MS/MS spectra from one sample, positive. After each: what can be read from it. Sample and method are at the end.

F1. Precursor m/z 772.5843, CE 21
[184.0732, 100] C5H15NO4P+
[631.5649, 69] C41H75O4+ loss of C2H8NO4P
Call: The ion is C43H83NO8P+. Likely class: Glycerophospholipids. Confidence 1.00. tR 479 s.

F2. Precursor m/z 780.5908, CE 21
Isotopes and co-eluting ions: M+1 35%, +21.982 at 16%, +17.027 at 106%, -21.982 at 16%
[95.0855, 3] C7H11+
[116.1070, 5] C6H14NO+
[116.1434, 5] C7H18N+
[118.1226, 10] C6H16NO+
[389.3051, 12] C25H41O3+
[390.2770, 19] C20H41NO4P+
[391.3208, 68] C25H43O3+
[392.2923, 3] C20H43NO4P+
[417.3365, 7] C27H45O3+
[639.5709, 7] C43H75O3+ loss of C2H8NO4P
[780.5905, 100] C45H83NO7P+ precursor
Call: C45H83NO7P+; most likely C45H82NO7P as [M+H]+. No structure assigned. Likely class: Glycerophospholipids. Confidence 0.95. tR 489 s.

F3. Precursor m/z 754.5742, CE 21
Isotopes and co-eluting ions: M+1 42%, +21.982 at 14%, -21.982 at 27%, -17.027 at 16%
[81.0698, 3] C6H9+
[95.0855, 4] C7H11+
[146.9814, 3]
[363.2893, 6] C23H39O3+
[364.2613, 18] C18H39NO4P+
[365.3050, 22] C23H41O3+
[390.2769, 8] C20H41NO4P+
[391.3207, 65] C25H43O3+
[571.4681, 3]
[613.5549, 13] C41H73O3+ loss of C2H8NO4P
[754.5760, 100] C43H81NO7P+ precursor
Call: C43H81NO7P+; most likely C43H80NO7P as [M+H]+. No structure assigned. Likely class: Glycerophospholipids. Confidence 0.98. tR 479 s.

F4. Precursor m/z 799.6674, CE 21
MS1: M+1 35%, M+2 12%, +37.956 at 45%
[184.0732, 100] C5H15NO4P+
[658.5836, 4]
[799.6663, 41] C46H92N2O6P+ precursor
Call: [M+H]+ of SM 41:2;O2, C46H91N2O6P (rule-based lipid annotation). tR 485 s.

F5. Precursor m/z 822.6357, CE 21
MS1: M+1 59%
[146.9818, 4]
[184.0732, 100] C5H15NO4P+
[681.5811, 12]
[810.5987, 7]
[822.6381, 79] C48H89NO7P+ precursor
Call: Lipid PC O-40:5 (C48H88NO7P, [M+H]+); chains and positions are not fixed. Confidence 0.97. tR 483 s.

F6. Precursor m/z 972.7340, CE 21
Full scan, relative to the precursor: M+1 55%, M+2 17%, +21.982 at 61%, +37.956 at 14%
[252.2685, 10] C17H34N+
[264.2684, 100] C18H34N+
[282.2791, 13] C18H36NO+
[600.6063, 6] C41H78NO+
[612.6071, 21] C42H78NO+
[630.6175, 85] C42H80NO2+
[631.6212, 6]
[648.6278, 21] C42H82NO3+
[954.7234, 64] C54H100NO12+ loss of H2O
[955.7278, 7]
[972.7341, 48] C54H102NO13+ precursor
Call: C54H102NO13+; most likely C54H101NO13 as [M+H]+. No structure assigned. Confidence 0.97. tR 477 s.

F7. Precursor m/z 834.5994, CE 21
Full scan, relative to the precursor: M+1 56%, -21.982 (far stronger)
[146.9817, 46] C2H5NaO4P+
[184.0733, 49]
[629.5497, 17] C41H73O4+
[650.5840, 19]
[651.5310, 100]
[651.5894, 78] C39H80NaO5+ loss of C7H6NO3P
[652.5339, 7]
[747.4924, 20] C41H73NaO8P+ loss of C5H13N
[774.5802, 11] C46H81NO6P+ loss of H5NaO2
[775.5198, 52]
[775.5836, 52] C44H83NNaO6P+•
Call: Lipid PC 38:3 (C46H86NO8P, [M+Na]+); chains and positions are not fixed. Another ion of the same compound would help confirm this. Confidence 0.93. tR 480 s.

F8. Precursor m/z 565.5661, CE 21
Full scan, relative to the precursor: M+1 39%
[281.2950, 14] C18H37N2+
[282.2790, 25] C18H36NO+
[299.3057, 21] C18H39N2O+
[309.3264, 14] C20H41N2+
[310.3104, 25] C20H40NO+
[327.3370, 21] C20H43N2O+
[547.5562, 2] C36H71N2O+ loss of H2O
[565.5660, 100] C36H73N2O2+ precursor
Call: The ion is C36H73N2O2+. Likely class: Fatty Acyls. Confidence 1.00. tR 490 s.

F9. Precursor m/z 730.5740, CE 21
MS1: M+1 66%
[81.0698, 3] C6H9+
[184.0732, 9] C5H15NO4P+
[313.2737, 3] C19H37O3+
[339.2892, 56] C21H39O3+
[364.2610, 19] C18H39NO4P+
[367.3205, 71] C23H43O3+
[392.2922, 17] C20H43NO4P+
[589.5549, 8] C39H73O3+ loss of C2H8NO4P
[730.5748, 100] C41H81NO7P+ precursor
Call: The ion is C41H81NO7P+. Confidence 0.99. tR 490 s.

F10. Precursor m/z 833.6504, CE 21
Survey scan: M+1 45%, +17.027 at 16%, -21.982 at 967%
[146.9818, 6] C2H5NaO4P+
[184.0734, 4]
[650.5840, 49]
[651.5311, 6]
[651.5892, 2]
[774.5771, 45] C44H82NNaO6P+ loss of C3H9N
[775.5229, 3]
[833.6519, 100] C47H91N2NaO6P+ precursor
Call: Lipid SM 42:3;O2 (C47H91N2O6P, [M+Na]+); chains and positions are not fixed. Confidence 0.94. tR 481 s.

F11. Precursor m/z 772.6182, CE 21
[184.0732, 100] C5H15NO4P+
[631.5651, 75] C41H75O4+ loss of C3H12NO3P
[632.5685, 5]
[772.6210, 74] C44H87NO7P+ precursor
Call: Lipid PC O-36:2 (C44H86NO7P, [M+H]+); chains and positions are not fixed. Confidence 0.97. tR 478 s.

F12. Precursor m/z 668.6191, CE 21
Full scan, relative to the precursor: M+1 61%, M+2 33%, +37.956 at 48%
[83.0533, 4]
[102.1277, 100]
[203.0858, 26]
[283.2632, 7] C18H35O2+
[311.2935, 9] C20H39O2+
[668.6171, 47] C41H82NO5+ precursor
Call: The ion is C41H82NO5+. Confidence 0.94. tR 486 s.

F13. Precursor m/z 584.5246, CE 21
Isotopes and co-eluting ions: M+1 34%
[285.2424, 36] C17H33O3+
[311.2578, 64] C19H35O3+
[313.2735, 66] C19H37O3+
[339.2888, 36] C21H39O3+
[549.4872, 100] C35H65O4+ loss of H2O + NH3
[567.4975, 8] C35H67O5+ loss of NH3
[584.5243, 11] C35H70NO5+ precursor
Call: Fragments are those of a diacylglycerol. Mass fits DG 32:1, C35H66O5, as [M+NH4]+. tR 484 s.

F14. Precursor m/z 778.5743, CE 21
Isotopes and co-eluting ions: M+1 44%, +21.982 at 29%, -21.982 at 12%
[93.0700, 3] C7H9+
[95.0854, 4] C7H11+
[109.1012, 2] C8H13+
[116.1069, 4] C6H14NO+
[116.1434, 4] C7H18N+
[119.0856, 2] C9H11+
[121.1011, 3] C9H13+
[135.1169, 2] C10H15+
[184.0734, 5] C5H15NO4P+
[250.2528, 11] C17H32N+
[252.2686, 2] C17H34N+
[264.2686, 28] C18H34N+
[282.2797, 2] C18H36NO+
[307.2998, 3] C21H39O+
[361.2737, 6] C23H37O3+
[364.2610, 3] C18H39NO4P+
[387.2894, 53] C25H39O3+
[389.3050, 10] C25H41O3+
[390.2777, 3] C20H41NO4P+
[392.2926, 17] C20H43NO4P+
[415.3204, 9] C27H43O3+
[418.3058, 3]
[598.5914, 5] C41H76NO+ loss of C4H5O6P
[600.6072, 2] C41H78NO+ loss of C4H3O6P
[616.6043, 3] C41H78NO2+ loss of C4H3O5P
[637.5558, 7] C43H73O3+ loss of C2H8NO4P
[778.5732, 100] C45H81NO7P+ precursor
Call: The ion is C45H81NO7P+. Likely class: Glycerophospholipids. Confidence 0.99. tR 481 s.

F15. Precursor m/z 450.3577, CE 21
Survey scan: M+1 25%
[60.0808, 100] C3H10N+
[391.2842, 6] C24H39O4+ loss of C3H9N
[450.3575, 15] C27H48NO4+ precursor
Call: The ion is C27H48NO4+. Confidence 0.97. tR 487 s.

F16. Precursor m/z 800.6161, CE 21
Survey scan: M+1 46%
[184.0732, 100] C5H15NO4P+
[800.6204, 77] C45H87NO8P+ precursor
Call: The ion is C45H87NO8P+. Confidence 1.00. tR 480 s.

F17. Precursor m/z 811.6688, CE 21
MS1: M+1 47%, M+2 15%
[184.0732, 100] C5H15NO4P+
[811.6686, 34] C47H92N2O6P+ precursor
Call: Level 3: SM 42:3;O2 | C47H91N2O6P | [M+H]+. tR 478 s.

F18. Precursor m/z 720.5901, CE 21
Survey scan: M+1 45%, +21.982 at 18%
[184.0732, 100] C5H15NO4P+
[720.5897, 75] C40H83NO7P+ precursor
Call: Lipid PC O-32:0 (C40H82NO7P, [M+H]+); chains and positions are not fixed. Confidence 0.93. tR 482 s.

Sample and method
Sample origin: Homo sapiens; human cytomegalovirus
Mass spectrometer: Thermo Orbitrap Exploris 240
Preparation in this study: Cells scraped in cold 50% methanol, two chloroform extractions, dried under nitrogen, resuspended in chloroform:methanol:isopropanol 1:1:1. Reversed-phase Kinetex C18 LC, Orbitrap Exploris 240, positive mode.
Method: positive mode, reversed phase C18
Material: cultured primary fibroblast cells
Treatment: HCMV infection with vehicle (water)
Strain: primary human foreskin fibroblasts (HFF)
Time: 72 hours post infection
Study: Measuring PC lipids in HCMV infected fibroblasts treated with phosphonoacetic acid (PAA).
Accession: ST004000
